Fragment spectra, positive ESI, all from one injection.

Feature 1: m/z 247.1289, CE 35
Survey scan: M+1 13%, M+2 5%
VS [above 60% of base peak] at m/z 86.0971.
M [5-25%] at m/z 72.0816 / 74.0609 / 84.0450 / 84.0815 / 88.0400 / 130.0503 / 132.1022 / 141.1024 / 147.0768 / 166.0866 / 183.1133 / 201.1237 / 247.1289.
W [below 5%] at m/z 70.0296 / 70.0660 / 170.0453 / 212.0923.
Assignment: Likely formula C10H18N2O5 ([M+H]+, ion C10H19N2O5+). Retention time: 355 s.
Assigned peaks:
70.0296: C3H4NO+
70.0660: C4H8N+
72.0816: C4H10N+
74.0609: C3H8NO+
84.0450: C4H6NO+
84.0815: C5H10N+
86.0971: C5H12N+
88.0400: C3H6NO2+
130.0503: C5H8NO3+
132.1022: C6H14NO2+
141.1024: C7H13N2O+
147.0768: C5H11N2O3+
166.0866: C9H12NO2+ (loss of CH7NO3)
183.1133: C9H15N2O2+ (loss of CH2O2 + H2O)
201.1237: C9H17N2O3+ (loss of CH2O2)
212.0923: C10H14NO4+ (loss of H2O + NH3)
247.1289: C10H19N2O5+ precursor
Candidates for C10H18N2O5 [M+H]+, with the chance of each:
Asp-Ile, CCC(C)C(NC(=O)C(N)CC(=O)O)C(=O)O 0.14
aspartylleucine, CC(C)CC(NC(=O)C(N)CC(=O)O)C(=O)O 0.04
other 0.82

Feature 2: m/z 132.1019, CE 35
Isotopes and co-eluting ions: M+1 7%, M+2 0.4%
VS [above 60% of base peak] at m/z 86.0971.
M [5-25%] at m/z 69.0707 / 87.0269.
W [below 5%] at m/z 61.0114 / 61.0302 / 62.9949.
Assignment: Likely formula C6H13NO2 ([M+H]+, ion C6H14NO2+). Class: Carboxylic acids and derivatives. Retention time: 364 s.
Assigned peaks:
69.0707: C5H9+ (loss of CH5NO2)
86.0971: C5H12N+ (loss of CH2O2)
Candidates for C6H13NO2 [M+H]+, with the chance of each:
Leucine, CC(C)CC(N)C(=O)O 0.38
Norleucine, CCCCC(N)C(=O)O 0.08
Isoleucine, CCC(C)C(N)C(=O)O 0.04
other 0.50

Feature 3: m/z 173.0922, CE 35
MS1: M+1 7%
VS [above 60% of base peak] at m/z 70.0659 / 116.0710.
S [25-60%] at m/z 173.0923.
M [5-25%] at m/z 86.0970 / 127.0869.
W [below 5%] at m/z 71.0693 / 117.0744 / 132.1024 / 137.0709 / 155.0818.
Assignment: [M+H]+ of C7H12N2O3: Glycyl-L-proline, NCC(=O)N1CCCC1C(=O)O, or an isomer much like it. Retention time: 357 s.
Assigned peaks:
70.0659: C4H8N+
86.0970: C5H12N+ (loss of C2HNO3)
116.0710: C5H10NO2+ (loss of C2H3NO)
127.0869: C6H11N2O+ (loss of CH2O2)
173.0923: C7H13N2O3+ precursor
Candidates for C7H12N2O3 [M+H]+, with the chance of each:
Glycyl-L-proline, NCC(=O)N1CCCC1C(=O)O 0.95
other 0.05

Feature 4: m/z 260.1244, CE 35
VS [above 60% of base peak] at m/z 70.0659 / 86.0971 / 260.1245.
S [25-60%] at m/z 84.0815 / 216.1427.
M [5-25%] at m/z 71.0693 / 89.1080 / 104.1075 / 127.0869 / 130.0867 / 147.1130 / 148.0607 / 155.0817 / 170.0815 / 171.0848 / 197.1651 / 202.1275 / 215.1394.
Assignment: Ion formula C10H18N3O5+; adduct and structure open. Retention time: 358 s.
Assigned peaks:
70.0659: C4H8N+
84.0815: C5H10N+
86.0971: C5H12N+
89.1080: C4H13N2+
104.1075: C5H14NO+
127.0869: C6H11N2O+
130.0867: C6H12NO2+
147.1130: C6H15N2O2+
148.0607: C5H10NO4+
155.0817: C7H11N2O2+
170.0815: C8H12NO3+ (loss of C2H6N2O2)
260.1245: C10H18N3O5+ precursor

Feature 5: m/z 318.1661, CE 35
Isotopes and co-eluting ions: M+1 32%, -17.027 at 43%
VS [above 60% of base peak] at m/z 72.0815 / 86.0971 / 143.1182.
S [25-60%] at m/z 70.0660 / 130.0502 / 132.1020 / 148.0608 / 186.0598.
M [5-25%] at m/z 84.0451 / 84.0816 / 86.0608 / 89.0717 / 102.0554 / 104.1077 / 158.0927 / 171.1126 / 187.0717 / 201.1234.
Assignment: Likely formula C13H23N3O6 ([M+H]+, ion C13H24N3O6+). Retention time: 354 s.
Assigned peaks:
70.0660: C4H8N+
72.0815: C4H10N+
84.0451: C4H6NO+
84.0816: C5H10N+
86.0608: C4H8NO+
86.0971: C5H12N+
89.0717: C3H9N2O+
102.0554: C4H8NO2+
104.1077: C5H14NO+
130.0502: C5H8NO3+
132.1020: C6H14NO2+
143.1182: C7H15N2O+
148.0608: C5H10NO4+
158.0927: C6H12N3O2+
171.1126: C8H15N2O2+
187.0717: C7H11N2O4+
201.1234: C9H17N2O3+

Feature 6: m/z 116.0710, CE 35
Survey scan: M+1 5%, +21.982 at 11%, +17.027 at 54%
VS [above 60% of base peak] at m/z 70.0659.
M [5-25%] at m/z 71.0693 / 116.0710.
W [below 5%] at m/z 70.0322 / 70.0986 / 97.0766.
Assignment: Ion formula C5H10NO2+; adduct and structure open. Retention time: 352 s.
Assigned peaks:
70.0659: C4H8N+ (loss of CH2O2)
116.0710: C5H10NO2+ precursor
Candidates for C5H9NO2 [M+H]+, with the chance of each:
Proline, O=C(O)C1CCCN1 0.18
2-amino-3-methylbut-3-enoic acid, C=C(C)C(N)C(=O)O 0.04
other 0.78

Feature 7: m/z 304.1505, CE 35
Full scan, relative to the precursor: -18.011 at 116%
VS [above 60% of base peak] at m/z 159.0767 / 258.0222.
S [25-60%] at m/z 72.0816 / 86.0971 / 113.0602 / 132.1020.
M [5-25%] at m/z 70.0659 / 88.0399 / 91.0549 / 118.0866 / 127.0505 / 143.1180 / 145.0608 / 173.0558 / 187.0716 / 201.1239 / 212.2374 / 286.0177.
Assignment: Likely formula C12H21N3O6 ([M+H]+, ion C12H22N3O6+). Retention time: 351 s.
Assigned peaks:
70.0659: C4H8N+
72.0816: C4H10N+
86.0971: C5H12N+
88.0399: C3H6NO2+
91.0549: C7H7+
113.0602: C6H9O2+
118.0866: C5H12NO2+
127.0505: C5H7N2O2+
132.1020: C6H14NO2+
143.1180: C7H15N2O+
145.0608: C5H9N2O3+
159.0767: C6H11N2O3+
173.0558: C6H9N2O4+
187.0716: C7H11N2O4+
201.1239: C9H17N2O3+

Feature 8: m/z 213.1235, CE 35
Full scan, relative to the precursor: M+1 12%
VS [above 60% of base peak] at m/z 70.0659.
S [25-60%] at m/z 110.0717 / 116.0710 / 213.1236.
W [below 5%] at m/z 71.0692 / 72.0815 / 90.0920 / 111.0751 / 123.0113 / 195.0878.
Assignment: Likely formula C10H16N2O3 ([M+H]+, ion C10H17N2O3+). Retention time: 350 s.
Assigned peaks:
70.0659: C4H8N+
116.0710: C5H10NO2+ (loss of C5H7NO)
213.1236: C10H17N2O3+ precursor
Candidates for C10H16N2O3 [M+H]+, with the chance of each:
Pro-Pro, O=C(O)C1CCCN1C(=O)C1CCCN1 0.44
other 0.56

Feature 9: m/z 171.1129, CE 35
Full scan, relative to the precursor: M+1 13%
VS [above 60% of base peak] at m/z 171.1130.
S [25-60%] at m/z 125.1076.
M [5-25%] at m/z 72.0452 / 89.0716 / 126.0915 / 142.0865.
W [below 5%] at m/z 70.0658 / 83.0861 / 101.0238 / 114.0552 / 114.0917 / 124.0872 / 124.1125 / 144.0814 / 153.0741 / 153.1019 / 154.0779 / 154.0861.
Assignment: Likely formula C8H14N2O2 ([M+H]+, ion C8H15N2O2+). Class: Carboxylic acids and derivatives. Retention time: 360 s.
Assigned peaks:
70.0658: C4H8N+
72.0452: C3H6NO+ (loss of C5H9NO)
83.0861: C6H11+ (loss of C2H4N2O2)
89.0716: C3H9N2O+ (loss of C5H6O)
114.0552: C5H8NO2+ (loss of C3H7N)
114.0917: C6H12NO+ (loss of C2H3NO)
125.1076: C7H13N2+ (loss of CH2O2)
126.0915: C7H12NO+ (loss of CH3NO)
142.0865: C7H12NO2+ (loss of CH3N)
153.1019: C8H13N2O+ (loss of H2O)
154.0861: C8H12NO2+ (loss of NH3)
171.1130: C8H15N2O2+ precursor

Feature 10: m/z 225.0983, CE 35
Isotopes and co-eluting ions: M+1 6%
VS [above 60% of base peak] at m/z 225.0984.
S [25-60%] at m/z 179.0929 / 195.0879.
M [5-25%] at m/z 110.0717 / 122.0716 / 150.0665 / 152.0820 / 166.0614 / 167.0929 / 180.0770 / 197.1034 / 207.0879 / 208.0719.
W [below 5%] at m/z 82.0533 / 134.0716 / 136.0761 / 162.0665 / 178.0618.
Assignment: Likely formula C9H12N4O3 ([M+H]+, ion C9H13N4O3+). Retention time: 355 s.
Assigned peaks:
110.0717: C5H8N3+
122.0716: C6H8N3+
134.0716: C7H8N3+ (loss of C2H5NO3)
136.0761: C8H10NO+ (loss of CH3N3O2)
150.0665: C7H8N3O+ (loss of C2H5NO2)
152.0820: C7H10N3O+ (loss of C2H3NO2)
162.0665: C8H8N3O+ (loss of CH5NO2)
166.0614: C7H8N3O2+ (loss of C2H5NO)
167.0929: C7H11N4O+ (loss of C2H2O2)
178.0618: C8H8N3O2+ (loss of CH5NO)
179.0929: C8H11N4O+ (loss of CH2O2)
180.0770: C8H10N3O2+ (loss of CH3NO)
195.0879: C8H11N4O2+ (loss of CH2O)
197.1034: C8H13N4O2+ (loss of CO)
207.0879: C9H11N4O2+ (loss of H2O)
208.0719: C9H10N3O3+ (loss of NH3)
225.0984: C9H13N4O3+ precursor
Candidates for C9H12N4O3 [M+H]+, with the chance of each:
O=C1NC(Cc2cnc[nH]2)C(=O)NC1CO (in silico) 0.15
other 0.85

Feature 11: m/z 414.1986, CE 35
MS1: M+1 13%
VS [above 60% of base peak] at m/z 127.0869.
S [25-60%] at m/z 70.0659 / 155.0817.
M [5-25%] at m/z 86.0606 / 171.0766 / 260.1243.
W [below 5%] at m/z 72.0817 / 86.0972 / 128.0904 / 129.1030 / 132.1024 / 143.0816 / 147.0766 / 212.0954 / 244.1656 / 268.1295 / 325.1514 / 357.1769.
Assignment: Likely formula C17H27N5O7 ([M+H]+, ion C17H28N5O7+). Class: Polypeptides. Retention time: 357 s.
Assigned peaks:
70.0659: C4H8N+
86.0606: C4H8NO+
86.0972: C5H12N+
127.0869: C6H11N2O+
143.0816: C6H11N2O2+
155.0817: C7H11N2O2+
171.0766: C7H11N2O3+
260.1243: C10H18N3O5+
268.1295: C12H18N3O4+
Candidates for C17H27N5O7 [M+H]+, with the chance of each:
CC(NC(=O)CNC(=O)C1CC(O)CN1C(=O)C1CCCN1C(=O)CN)C(=O)O (in silico) 0.14
other 0.86

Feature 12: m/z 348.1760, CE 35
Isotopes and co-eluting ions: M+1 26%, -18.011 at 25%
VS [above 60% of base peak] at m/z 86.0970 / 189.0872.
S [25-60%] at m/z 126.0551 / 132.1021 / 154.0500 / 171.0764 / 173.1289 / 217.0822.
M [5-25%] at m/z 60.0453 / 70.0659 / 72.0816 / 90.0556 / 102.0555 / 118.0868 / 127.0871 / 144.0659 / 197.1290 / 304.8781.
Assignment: Likely formula C14H25N3O7 ([M+H]+, ion C14H26N3O7+). Retention time: 355 s.
Assigned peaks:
60.0453: C2H6NO+
70.0659: C4H8N+
72.0816: C4H10N+
86.0970: C5H12N+
90.0556: C3H8NO2+
102.0555: C4H8NO2+
118.0868: C5H12NO2+
126.0551: C6H8NO2+
127.0871: C6H11N2O+
132.1021: C6H14NO2+
144.0659: C6H10NO3+
154.0500: C7H8NO3+
171.0764: C7H11N2O3+
173.1289: C8H17N2O2+
189.0872: C7H13N2O4+
197.1290: C10H17N2O2+
217.0822: C8H13N2O5+

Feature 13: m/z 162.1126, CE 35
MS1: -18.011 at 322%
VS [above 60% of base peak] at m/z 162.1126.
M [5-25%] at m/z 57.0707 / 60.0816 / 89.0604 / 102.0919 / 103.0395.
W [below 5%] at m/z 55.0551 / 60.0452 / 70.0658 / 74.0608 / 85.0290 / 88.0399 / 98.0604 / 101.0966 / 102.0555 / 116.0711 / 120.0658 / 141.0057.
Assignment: Ion formula C7H16NO3+; adduct and structure open. Class: Organonitrogen compounds. Retention time: 357 s.
Assigned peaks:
55.0551: C4H7+
57.0707: C4H9+
60.0452: C2H6NO+
60.0816: C3H10N+
70.0658: C4H8N+ (loss of C3H8O3)
74.0608: C3H8NO+ (loss of C4H8O2)
85.0290: C4H5O2+ (loss of C3H11NO)
88.0399: C3H6NO2+ (loss of C4H10O)
89.0604: C4H9O2+ (loss of C3H7NO)
98.0604: C5H8NO+ (loss of C2H8O2)
101.0966: C6H13O+ (loss of CH3NO2)
102.0555: C4H8NO2+ (loss of C3H8O)
102.0919: C5H12NO+ (loss of C2H4O2)
103.0395: C4H7O3+ (loss of C3H9N)
116.0711: C5H10NO2+ (loss of C2H6O)
120.0658: C4H10NO3+ (loss of C3H6)
162.1126: C7H16NO3+ precursor

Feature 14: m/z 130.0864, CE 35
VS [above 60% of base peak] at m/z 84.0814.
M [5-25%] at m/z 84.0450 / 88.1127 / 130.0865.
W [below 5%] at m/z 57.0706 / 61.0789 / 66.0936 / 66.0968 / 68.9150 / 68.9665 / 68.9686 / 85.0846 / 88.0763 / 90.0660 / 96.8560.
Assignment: Likely formula C6H11NO2 ([M+H]+, ion C6H12NO2+). Retention time: 361 s.
Assigned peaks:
84.0450: C4H6NO+ (loss of C2H6O)
84.0814: C5H10N+ (loss of CH2O2)
130.0865: C6H12NO2+ precursor
Candidates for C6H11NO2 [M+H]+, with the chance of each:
Pipecolic acid, O=C(O)C1CCCCN1 0.34
other 0.66

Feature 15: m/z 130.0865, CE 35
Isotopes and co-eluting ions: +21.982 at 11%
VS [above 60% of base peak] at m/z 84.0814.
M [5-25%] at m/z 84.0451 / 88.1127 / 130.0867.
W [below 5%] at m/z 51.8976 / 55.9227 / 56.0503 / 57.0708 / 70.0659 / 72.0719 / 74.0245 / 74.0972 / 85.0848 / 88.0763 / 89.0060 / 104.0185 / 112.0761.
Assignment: Ion formula C6H12NO2+; adduct and structure open. Retention time: 351 s.
Assigned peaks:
84.0451: C4H6NO+ (loss of C2H6O)
84.0814: C5H10N+ (loss of CH2O2)
112.0761: C6H10NO+ (loss of H2O)
130.0867: C6H12NO2+ precursor

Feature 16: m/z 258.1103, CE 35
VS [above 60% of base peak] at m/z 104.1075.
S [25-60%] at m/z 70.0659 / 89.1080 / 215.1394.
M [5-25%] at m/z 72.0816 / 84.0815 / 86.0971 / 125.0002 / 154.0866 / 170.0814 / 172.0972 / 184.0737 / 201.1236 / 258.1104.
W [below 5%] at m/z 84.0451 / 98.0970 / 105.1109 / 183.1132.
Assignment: Ion formula C8H21NO6P+; adduct and structure open. Retention time: 354 s.
Assigned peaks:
70.0659: C4H8N+
72.0816: C4H10N+
84.0815: C5H10N+
86.0971: C5H12N+
98.0970: C6H12N+
104.1075: C5H14NO+
125.0002: C2H6O4P+
154.0866: C8H12NO2+
170.0814: C8H12NO3+ (loss of H9O3P)
172.0972: C8H14NO3+ (loss of H7O3P)
184.0737: C5H15NO4P+ (loss of C3H6O2)
258.1104: C8H21NO6P+ precursor

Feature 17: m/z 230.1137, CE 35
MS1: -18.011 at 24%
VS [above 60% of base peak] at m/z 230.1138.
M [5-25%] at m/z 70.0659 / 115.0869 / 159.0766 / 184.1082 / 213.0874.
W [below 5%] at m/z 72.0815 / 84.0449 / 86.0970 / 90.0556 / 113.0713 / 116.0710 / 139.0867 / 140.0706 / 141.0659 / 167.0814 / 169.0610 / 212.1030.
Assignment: Ion formula C9H16N3O4+; adduct and structure open. Retention time: 351 s.
Assigned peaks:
70.0659: C4H8N+
72.0815: C4H10N+
84.0449: C4H6NO+
86.0970: C5H12N+
90.0556: C3H8NO2+
113.0713: C5H9N2O+
115.0869: C5H11N2O+
116.0710: C5H10NO2+
139.0867: C7H11N2O+ (loss of C2H5NO3)
140.0706: C7H10NO2+ (loss of C2H6N2O2)
141.0659: C6H9N2O2+ (loss of C3H7NO2)
159.0766: C6H11N2O3+ (loss of C3H5NO)
167.0814: C8H11N2O2+ (loss of CH5NO2)
169.0610: C7H9N2O3+ (loss of C2H7NO)
184.1082: C8H14N3O2+ (loss of CH2O2)
212.1030: C9H14N3O3+ (loss of H2O)
213.0874: C9H13N2O4+ (loss of NH3)
230.1138: C9H16N3O4+ precursor

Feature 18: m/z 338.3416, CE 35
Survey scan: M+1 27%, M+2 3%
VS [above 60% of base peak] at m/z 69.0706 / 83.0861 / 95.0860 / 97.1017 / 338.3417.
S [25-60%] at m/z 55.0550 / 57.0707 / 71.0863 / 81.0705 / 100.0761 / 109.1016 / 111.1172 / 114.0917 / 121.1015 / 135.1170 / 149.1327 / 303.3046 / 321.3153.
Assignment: Ion formula C22H44NO+; adduct and structure open. Retention time: 362 s.
Assigned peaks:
55.0550: C4H7+
57.0707: C4H9+
69.0706: C5H9+
71.0863: C5H11+
81.0705: C6H9+
83.0861: C6H11+
95.0860: C7H11+
97.1017: C7H13+
100.0761: C5H10NO+
109.1016: C8H13+
111.1172: C8H15+
114.0917: C6H12NO+
121.1015: C9H13+
135.1170: C10H15+
149.1327: C11H17+
321.3153: C22H41O+ (loss of NH3)
338.3417: C22H44NO+ precursor

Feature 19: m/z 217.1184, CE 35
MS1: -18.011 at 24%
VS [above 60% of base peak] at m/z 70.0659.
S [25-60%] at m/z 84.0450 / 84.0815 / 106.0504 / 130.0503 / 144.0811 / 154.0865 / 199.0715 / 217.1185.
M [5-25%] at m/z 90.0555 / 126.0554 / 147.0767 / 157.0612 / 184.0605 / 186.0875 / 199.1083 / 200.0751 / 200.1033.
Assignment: Likely formula C9H16N2O4 ([M+H]+, ion C9H17N2O4+). Retention time: 364 s.
Assigned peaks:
70.0659: C4H8N+
84.0450: C4H6NO+
84.0815: C5H10N+
90.0555: C3H8NO2+
106.0504: C3H8NO3+
126.0554: C6H8NO2+ (loss of C3H9NO2)
130.0503: C5H8NO3+ (loss of C4H9NO)
147.0767: C5H11N2O3+ (loss of C4H6O)
154.0865: C8H12NO2+ (loss of CH5NO2)
157.0612: C6H9N2O3+ (loss of C3H8O)
199.1083: C9H15N2O3+ (loss of H2O)
217.1185: C9H17N2O4+ precursor
Candidates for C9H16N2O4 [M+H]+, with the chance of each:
butyrylglutamine, CCCC(=O)NC(CCC(N)=O)C(=O)O 0.05
3-hydroxy-2-(piperidine-2-carbonylamino)propanoic acid, O=C(O)C(CO)NC(=O)C1CCCCN1 0.04
2,5-Bis(acetylamino)pentanoic acid, CC(=O)NCCCC(NC(C)=O)C(=O)O 0.03
other 0.88

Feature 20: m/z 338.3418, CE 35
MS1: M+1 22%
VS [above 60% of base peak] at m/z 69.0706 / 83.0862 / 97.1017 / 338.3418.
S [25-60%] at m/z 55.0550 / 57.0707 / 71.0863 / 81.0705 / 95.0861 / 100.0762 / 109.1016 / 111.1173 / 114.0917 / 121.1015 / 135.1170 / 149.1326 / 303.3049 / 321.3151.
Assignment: [M+H]+ of FA 22:1 amide, C22H43NO; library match, given at the level the spectrum supports. Retention time: 351 s.
Assigned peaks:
55.0550: C4H7+
57.0707: C4H9+
69.0706: C5H9+
71.0863: C5H11+
81.0705: C6H9+
83.0862: C6H11+
95.0861: C7H11+
97.1017: C7H13+
100.0762: C5H10NO+
109.1016: C8H13+
111.1173: C8H15+
114.0917: C6H12NO+
121.1015: C9H13+
135.1170: C10H15+
149.1326: C11H17+
303.3049: C22H39+ (loss of H2O + NH3)
338.3418: C22H44NO+ precursor

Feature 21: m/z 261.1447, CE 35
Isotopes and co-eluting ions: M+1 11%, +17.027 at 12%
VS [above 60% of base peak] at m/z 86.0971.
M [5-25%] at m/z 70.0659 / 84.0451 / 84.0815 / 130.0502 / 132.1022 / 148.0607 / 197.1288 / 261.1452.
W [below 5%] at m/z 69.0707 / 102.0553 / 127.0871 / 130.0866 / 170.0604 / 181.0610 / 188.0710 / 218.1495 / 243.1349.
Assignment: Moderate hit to Leu-Glu, CC(C)CC(N)C(=O)NC(CCC(=O)O)C(=O)O; C11H20N2O5 as [M+H]+. The formula is firmer than the structure. Retention time: 349 s.
Assigned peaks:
69.0707: C5H9+
70.0659: C4H8N+
84.0451: C4H6NO+
84.0815: C5H10N+
86.0971: C5H12N+
102.0553: C4H8NO2+
130.0502: C5H8NO3+
130.0866: C6H12NO2+
148.0607: C5H10NO4+
243.1349: C11H19N2O4+ (loss of H2O)
261.1452: C11H21N2O5+ precursor

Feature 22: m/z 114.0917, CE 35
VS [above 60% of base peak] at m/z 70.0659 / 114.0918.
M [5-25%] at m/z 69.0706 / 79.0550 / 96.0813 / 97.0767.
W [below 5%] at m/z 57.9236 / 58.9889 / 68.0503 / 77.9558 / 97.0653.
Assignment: Ion formula C6H12NO+; adduct and structure open. Retention time: 353 s.
Assigned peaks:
69.0706: C5H9+ (loss of CH3NO)
70.0659: C4H8N+ (loss of C2H4O)
79.0550: C6H7+ (loss of H2O + NH3)
96.0813: C6H10N+ (loss of H2O)
97.0653: C6H9O+ (loss of NH3)
114.0918: C6H12NO+ precursor

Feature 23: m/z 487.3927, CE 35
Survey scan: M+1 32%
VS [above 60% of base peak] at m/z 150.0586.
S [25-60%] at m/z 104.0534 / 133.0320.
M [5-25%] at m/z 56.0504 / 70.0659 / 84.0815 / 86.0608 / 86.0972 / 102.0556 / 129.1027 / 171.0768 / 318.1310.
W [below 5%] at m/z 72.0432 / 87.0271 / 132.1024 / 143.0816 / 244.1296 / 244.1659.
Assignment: Ion C27H55N2O3S+; neutral C27H54N2O3S, RDBE 2; structure open. Retention time: 349 s.
Assigned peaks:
56.0504: C3H6N+
70.0659: C4H8N+
84.0815: C5H10N+
86.0608: C4H8NO+
86.0972: C5H12N+
102.0556: C4H8NO2+
104.0534: C4H10NS+
129.1027: C6H13N2O+
133.0320: C5H9O2S+
143.0816: C6H11N2O2+
150.0586: C5H12NO2S+
171.0768: C7H11N2O3+

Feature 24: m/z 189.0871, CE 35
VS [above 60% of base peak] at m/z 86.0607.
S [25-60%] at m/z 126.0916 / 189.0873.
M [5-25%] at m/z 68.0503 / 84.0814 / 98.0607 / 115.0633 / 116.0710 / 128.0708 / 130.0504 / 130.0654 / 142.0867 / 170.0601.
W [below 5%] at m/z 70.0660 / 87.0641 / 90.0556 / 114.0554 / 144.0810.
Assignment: Ion formula C7H13N2O4+; adduct and structure open. Class: Carboxylic acids and derivatives. Possibly formed in the source. Retention time: 353 s.
Assigned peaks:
68.0503: C4H6N+
84.0814: C5H10N+
86.0607: C4H8NO+
98.0607: C5H8NO+ (loss of C2H5NO3)
116.0710: C5H10NO2+ (loss of C2H3NO2)
128.0708: C6H10NO2+ (loss of CH3NO2)
130.0504: C5H8NO3+ (loss of C2H5NO)
189.0873: C7H13N2O4+ precursor

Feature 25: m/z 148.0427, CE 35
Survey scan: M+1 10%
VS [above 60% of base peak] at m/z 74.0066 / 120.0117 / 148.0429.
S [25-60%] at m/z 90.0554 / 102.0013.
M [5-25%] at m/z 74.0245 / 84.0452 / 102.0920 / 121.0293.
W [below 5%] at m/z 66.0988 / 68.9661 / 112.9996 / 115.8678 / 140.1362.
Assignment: Ion formula C5H10NO2S+; adduct and structure open. Retention time: 351 s.
Assigned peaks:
74.0066: C2H4NS+ (loss of C3H6O2)
74.0245: C2H4NO2+ (loss of C3H6S)
84.0452: C4H6NO+ (loss of CH4OS)
90.0554: C3H8NO2+ (loss of C2H2S)
102.0013: C3H4NOS+ (loss of C2H6O)
120.0117: C3H6NO2S+ (loss of C2H4)
148.0429: C5H10NO2S+ precursor

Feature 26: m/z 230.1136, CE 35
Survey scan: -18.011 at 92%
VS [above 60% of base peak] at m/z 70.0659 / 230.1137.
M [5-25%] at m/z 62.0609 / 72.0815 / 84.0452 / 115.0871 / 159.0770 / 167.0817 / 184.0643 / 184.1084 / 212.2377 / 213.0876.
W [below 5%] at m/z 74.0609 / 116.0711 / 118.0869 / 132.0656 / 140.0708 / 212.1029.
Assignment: Likely formula C9H15N3O4 ([M+H]+, ion C9H16N3O4+). Retention time: 362 s.
Assigned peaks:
62.0609: C2H8NO+
70.0659: C4H8N+
72.0815: C4H10N+
74.0609: C3H8NO+
84.0452: C4H6NO+
115.0871: C5H11N2O+
116.0711: C5H10NO2+
118.0869: C5H12NO2+
132.0656: C5H10NO3+ (loss of C4H6N2O)
140.0708: C7H10NO2+ (loss of C2H6N2O2)
159.0770: C6H11N2O3+ (loss of C3H5NO)
167.0817: C8H11N2O2+ (loss of CH5NO2)
184.1084: C8H14N3O2+ (loss of CH2O2)
212.1029: C9H14N3O3+ (loss of H2O)
213.0876: C9H13N2O4+ (loss of NH3)
230.1137: C9H16N3O4+ precursor
Candidates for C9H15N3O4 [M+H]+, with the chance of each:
prolylasparagine, NC(=O)CC(NC(=O)C1CCCN1)C(=O)O 0.18
other 0.82

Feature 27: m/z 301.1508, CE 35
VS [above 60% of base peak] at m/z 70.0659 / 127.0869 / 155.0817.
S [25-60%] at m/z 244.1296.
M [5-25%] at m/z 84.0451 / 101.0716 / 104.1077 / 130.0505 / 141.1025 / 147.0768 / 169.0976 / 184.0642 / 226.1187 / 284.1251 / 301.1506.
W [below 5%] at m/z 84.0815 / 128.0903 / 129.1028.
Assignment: Ion formula C12H21N4O5+; adduct and structure open. Retention time: 353 s.
Assigned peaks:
70.0659: C4H8N+
84.0451: C4H6NO+
84.0815: C5H10N+
101.0716: C4H9N2O+
104.1077: C5H14NO+
127.0869: C6H11N2O+
129.1028: C6H13N2O+
130.0505: C5H8NO3+
141.1025: C7H13N2O+
147.0768: C5H11N2O3+
155.0817: C7H11N2O2+
169.0976: C8H13N2O2+
184.0642: C11H8N2O+•
226.1187: C10H16N3O3+ (loss of C2H5NO2)
244.1296: C10H18N3O4+ (loss of C2H3NO)
284.1251: C12H18N3O5+ (loss of NH3)
301.1506: C12H21N4O5+ precursor

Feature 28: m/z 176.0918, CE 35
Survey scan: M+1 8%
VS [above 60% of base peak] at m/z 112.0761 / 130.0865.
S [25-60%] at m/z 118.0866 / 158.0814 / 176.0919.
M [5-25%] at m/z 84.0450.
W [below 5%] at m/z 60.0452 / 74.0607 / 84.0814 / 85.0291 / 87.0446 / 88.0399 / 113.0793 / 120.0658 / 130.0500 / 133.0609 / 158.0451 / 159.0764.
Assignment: Likely formula C7H13NO4 ([M+H]+, ion C7H14NO4+). Retention time: 361 s.
Assigned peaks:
84.0450: C4H6NO+ (loss of C3H8O3)
85.0291: C4H5O2+ (loss of C3H9NO2)
88.0399: C3H6NO2+ (loss of C4H8O2)
112.0761: C6H10NO+ (loss of CH2O2 + H2O)
118.0866: C5H12NO2+ (loss of C2H2O2)
130.0865: C6H12NO2+ (loss of CH2O2)
158.0814: C7H12NO3+ (loss of H2O)
176.0919: C7H14NO4+ precursor

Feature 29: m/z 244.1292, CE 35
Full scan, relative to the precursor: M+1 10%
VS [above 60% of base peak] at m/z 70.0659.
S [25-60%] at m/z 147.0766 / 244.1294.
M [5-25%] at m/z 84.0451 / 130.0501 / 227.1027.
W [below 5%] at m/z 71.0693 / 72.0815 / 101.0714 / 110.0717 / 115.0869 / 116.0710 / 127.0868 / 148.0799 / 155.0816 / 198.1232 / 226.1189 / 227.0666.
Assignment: Ion formula C10H18N3O4+; adduct and structure open. Class: Carboxylic acids and derivatives. Possibly formed in the source. Retention time: 356 s.
Assigned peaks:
70.0659: C4H8N+
84.0451: C4H6NO+
127.0868: C6H11N2O+
130.0501: C5H8NO3+
147.0766: C5H11N2O3+ (loss of C5H7NO)
227.1027: C10H15N2O4+ (loss of NH3)
244.1294: C10H18N3O4+ precursor

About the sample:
Source: Bacteroides fragilis
MS platform: Thermo Q-Exactive HF
Preparation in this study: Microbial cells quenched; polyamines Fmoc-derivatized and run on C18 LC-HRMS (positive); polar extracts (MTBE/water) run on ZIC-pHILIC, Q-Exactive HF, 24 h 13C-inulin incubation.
Run details: method: HILIC-HRMS; treatment: 13C-labelled inulin tracer; time: 24 h; strain: ATCC 25285; material: microbial cells
Dataset: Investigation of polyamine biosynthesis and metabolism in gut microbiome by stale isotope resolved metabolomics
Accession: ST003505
